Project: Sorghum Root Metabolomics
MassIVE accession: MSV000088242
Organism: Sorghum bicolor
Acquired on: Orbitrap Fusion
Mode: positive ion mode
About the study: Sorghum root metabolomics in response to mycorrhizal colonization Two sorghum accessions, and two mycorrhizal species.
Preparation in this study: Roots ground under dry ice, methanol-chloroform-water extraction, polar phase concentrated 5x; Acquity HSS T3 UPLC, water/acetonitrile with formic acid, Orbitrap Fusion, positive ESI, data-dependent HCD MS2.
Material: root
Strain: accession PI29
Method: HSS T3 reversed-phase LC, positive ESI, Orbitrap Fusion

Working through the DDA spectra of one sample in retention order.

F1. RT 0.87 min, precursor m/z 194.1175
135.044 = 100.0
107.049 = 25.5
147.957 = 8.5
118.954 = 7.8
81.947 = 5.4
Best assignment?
Ion formula C11H16NO2+; adduct and structure open. Confidence 0.99.
Annotated peaks: 135.044 C8H7O2+ loss of C3H9N; 107.049 C7H7O+ loss of C4H9NO

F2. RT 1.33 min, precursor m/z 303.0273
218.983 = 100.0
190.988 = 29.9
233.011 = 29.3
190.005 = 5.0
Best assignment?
Not annotated.

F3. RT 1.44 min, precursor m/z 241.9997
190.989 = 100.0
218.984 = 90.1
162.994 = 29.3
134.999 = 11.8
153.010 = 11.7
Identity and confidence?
Not annotated.

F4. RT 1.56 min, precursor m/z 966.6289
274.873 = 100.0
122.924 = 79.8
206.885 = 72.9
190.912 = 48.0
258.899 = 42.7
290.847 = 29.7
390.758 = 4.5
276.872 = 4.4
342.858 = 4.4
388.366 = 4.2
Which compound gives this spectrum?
Unknown.

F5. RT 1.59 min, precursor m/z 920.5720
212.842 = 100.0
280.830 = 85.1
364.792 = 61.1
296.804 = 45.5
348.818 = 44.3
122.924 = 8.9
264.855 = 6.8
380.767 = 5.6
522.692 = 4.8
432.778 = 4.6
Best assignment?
Not annotated.

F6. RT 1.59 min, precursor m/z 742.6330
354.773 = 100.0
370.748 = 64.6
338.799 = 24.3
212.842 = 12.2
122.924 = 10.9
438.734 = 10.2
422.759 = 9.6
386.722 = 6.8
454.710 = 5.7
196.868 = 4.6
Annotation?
No annotation.

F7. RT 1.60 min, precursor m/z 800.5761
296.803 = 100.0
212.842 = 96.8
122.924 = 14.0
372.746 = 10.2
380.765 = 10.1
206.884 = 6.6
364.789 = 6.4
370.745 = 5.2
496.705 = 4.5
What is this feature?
No annotation.

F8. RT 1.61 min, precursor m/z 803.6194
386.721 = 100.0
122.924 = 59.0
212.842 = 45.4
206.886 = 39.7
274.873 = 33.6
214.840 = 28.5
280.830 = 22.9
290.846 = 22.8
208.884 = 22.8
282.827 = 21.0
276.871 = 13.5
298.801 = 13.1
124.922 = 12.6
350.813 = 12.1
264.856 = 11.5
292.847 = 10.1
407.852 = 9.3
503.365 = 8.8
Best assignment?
Not annotated.

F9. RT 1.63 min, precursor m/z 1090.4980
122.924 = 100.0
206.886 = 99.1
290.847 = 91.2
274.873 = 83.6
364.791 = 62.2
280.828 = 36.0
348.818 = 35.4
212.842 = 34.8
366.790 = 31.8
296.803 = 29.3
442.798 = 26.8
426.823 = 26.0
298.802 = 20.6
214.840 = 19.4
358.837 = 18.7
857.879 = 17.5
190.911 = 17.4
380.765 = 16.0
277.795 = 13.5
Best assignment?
Not annotated.

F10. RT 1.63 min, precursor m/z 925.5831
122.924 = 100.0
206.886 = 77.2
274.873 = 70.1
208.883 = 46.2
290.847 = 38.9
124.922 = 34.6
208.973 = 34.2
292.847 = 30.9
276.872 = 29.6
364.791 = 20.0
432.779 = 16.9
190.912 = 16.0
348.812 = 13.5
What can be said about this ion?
Unknown.

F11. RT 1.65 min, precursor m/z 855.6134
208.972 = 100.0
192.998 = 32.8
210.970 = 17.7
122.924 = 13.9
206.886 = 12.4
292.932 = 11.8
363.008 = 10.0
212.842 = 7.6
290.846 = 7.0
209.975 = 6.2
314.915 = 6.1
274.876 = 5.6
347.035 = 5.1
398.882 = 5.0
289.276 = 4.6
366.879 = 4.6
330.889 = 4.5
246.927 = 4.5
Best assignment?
Unassigned.

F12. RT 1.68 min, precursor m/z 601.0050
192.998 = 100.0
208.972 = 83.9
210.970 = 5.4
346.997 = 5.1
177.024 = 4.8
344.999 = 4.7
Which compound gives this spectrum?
Not annotated.

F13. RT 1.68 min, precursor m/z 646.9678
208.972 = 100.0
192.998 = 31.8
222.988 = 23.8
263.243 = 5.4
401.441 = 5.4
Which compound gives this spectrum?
No confident match or formula.

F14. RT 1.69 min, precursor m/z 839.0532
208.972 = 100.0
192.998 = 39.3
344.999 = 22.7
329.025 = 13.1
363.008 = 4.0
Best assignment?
No confident match or formula.

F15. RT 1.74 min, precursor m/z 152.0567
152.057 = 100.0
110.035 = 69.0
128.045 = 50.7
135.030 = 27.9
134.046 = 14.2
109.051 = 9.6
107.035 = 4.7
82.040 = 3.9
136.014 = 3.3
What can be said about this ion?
C5H5N5O, seen as [M+H]+. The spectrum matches guanine, N=c1nc(O)c2nc[nH]c2[nH]1 (MSI level 2). Stereochemistry is not determined.
Annotated peaks: 152.057 precursor; 135.030 C5H3N4O+ loss of NH3; 134.046 C5H4N5+ loss of H2O; 110.035 C4H4N3O+ loss of CH2N2; 109.051 C4H5N4+ loss of HNCO

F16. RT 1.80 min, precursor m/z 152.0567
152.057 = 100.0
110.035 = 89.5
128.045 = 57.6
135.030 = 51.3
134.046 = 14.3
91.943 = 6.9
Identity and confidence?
Ion formula C5H6N5O+; adduct and structure open. Likely class: Imidazopyrimidines. Confidence 1.00.
Annotated peaks: 152.057 precursor; 135.030 C5H3N4O+ loss of NH3; 134.046 C5H4N5+ loss of H2O; 110.035 C4H4N3O+ loss of CH2N2

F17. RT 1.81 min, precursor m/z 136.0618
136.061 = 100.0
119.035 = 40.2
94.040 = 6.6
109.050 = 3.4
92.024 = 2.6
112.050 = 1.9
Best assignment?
Level 4: C5H5N5 | [M+H]+.
Annotated peaks: 136.061 precursor; 119.035 C5H3N4+ loss of NH3; 109.050 C4H5N4+ loss of HCN; 94.040 C4H4N3+ loss of CH2N2; 92.024 C4H2N3+ loss of CH4N2

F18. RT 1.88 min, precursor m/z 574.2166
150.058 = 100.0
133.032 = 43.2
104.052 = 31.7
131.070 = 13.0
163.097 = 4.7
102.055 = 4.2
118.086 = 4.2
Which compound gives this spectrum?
Not annotated.

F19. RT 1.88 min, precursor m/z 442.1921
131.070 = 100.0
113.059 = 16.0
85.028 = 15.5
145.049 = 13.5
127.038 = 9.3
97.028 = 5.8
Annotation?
C17H32NO12+; most likely C17H28O12 as [M+NH4]+. No structure assigned. Confidence 0.99.
Annotated peaks: 145.049 C6H9O4+; 131.070 C6H11O3+; 127.038 C6H7O3+; 113.059 C6H9O2+; 97.028 C5H5O2+; 85.028 C4H5O2+

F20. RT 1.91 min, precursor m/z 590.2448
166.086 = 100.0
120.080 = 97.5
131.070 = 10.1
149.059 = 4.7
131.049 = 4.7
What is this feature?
Ion formula C26H40NO14+; adduct and structure open. Confidence 0.99.
Annotated peaks: 166.086 C9H12NO2+; 149.059 C9H9O2+; 131.070 C6H11O3+; 131.049 C9H7O+; 120.080 C8H10N+

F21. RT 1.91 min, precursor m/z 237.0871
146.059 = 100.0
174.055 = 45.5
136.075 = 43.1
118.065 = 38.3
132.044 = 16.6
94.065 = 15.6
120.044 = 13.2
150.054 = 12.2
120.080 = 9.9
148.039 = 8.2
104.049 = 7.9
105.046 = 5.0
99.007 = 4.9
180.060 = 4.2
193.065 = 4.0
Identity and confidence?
C11H12N2O4, [M+H]+: Formylkynurenine or an isomer (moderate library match). NC(CC(=O)c1ccccc1NC=O)C(=O)O. (Organooxygen compounds).
Annotated peaks: 174.055 C10H8NO2+ loss of CH5NO2; 150.054 C8H8NO2+ loss of C3H5NO2; 148.039 C8H6NO2+ loss of C3H7NO2; 146.059 C9H8NO+ loss of C2H5NO3; 136.075 C8H10NO+ loss of C3H3NO3; 132.044 C8H6NO+ loss of C3H7NO3; 120.044 C7H6NO+ loss of C4H7NO3; 118.065 C8H8N+ loss of C3H5NO4; 104.049 C7H6N+ loss of C4H7NO4; 99.007 C4H3O3+ loss of C7H10N2O; 94.065 C6H8N+ loss of C5H5NO4

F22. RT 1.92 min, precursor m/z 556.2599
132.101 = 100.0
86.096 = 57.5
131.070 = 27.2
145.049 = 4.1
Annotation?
Tentative composition C23H42NO14+. Confidence 0.81.
Annotated peaks: 145.049 C6H9O4+; 132.101 C6H14NO2+; 131.070 C6H11O3+; 86.096 C5H12N+

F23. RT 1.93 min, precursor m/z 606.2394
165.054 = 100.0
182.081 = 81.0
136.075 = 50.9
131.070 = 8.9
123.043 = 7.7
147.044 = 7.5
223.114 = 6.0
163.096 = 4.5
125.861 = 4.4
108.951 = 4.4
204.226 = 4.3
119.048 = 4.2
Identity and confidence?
Tentative composition C26H40NO15+. Confidence 0.79.
Annotated peaks: 182.081 C9H12NO3+; 165.054 C9H9O3+; 163.096 C7H15O4+; 147.044 C9H7O2+; 136.075 C8H10NO+; 131.070 C6H11O3+; 123.043 C7H7O2+; 119.048 C8H7O+

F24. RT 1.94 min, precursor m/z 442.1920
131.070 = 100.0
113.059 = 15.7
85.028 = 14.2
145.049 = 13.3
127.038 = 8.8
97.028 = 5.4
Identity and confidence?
C17H32NO12+; most likely C17H28O12 as [M+NH4]+. No structure assigned. Confidence 0.99.
Annotated peaks: 145.049 C6H9O4+; 131.070 C6H11O3+; 127.038 C6H7O3+; 113.059 C6H9O2+; 97.028 C5H5O2+; 85.028 C4H5O2+

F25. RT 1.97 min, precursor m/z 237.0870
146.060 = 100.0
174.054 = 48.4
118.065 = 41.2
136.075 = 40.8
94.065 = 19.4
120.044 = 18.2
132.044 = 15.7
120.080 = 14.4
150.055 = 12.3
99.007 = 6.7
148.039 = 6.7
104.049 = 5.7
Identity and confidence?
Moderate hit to Formylkynurenine, NC(CC(=O)c1ccccc1NC=O)C(=O)O; C11H12N2O4 as [M+H]+. The formula is firmer than the structure. Belongs to Organooxygen compounds.
Annotated peaks: 174.054 C10H8NO2+ loss of CH5NO2; 150.055 C8H8NO2+ loss of C3H5NO2; 148.039 C8H6NO2+ loss of C3H7NO2; 146.060 C9H8NO+ loss of C2H5NO3; 136.075 C8H10NO+ loss of C3H3NO3; 132.044 C8H6NO+ loss of C3H7NO3; 120.044 C7H6NO+ loss of C4H7NO3; 118.065 C8H8N+ loss of C3H5NO4; 104.049 C7H6N+ loss of C4H7NO4; 99.007 C4H3O3+ loss of C7H10N2O; 94.065 C6H8N+ loss of C5H5NO4
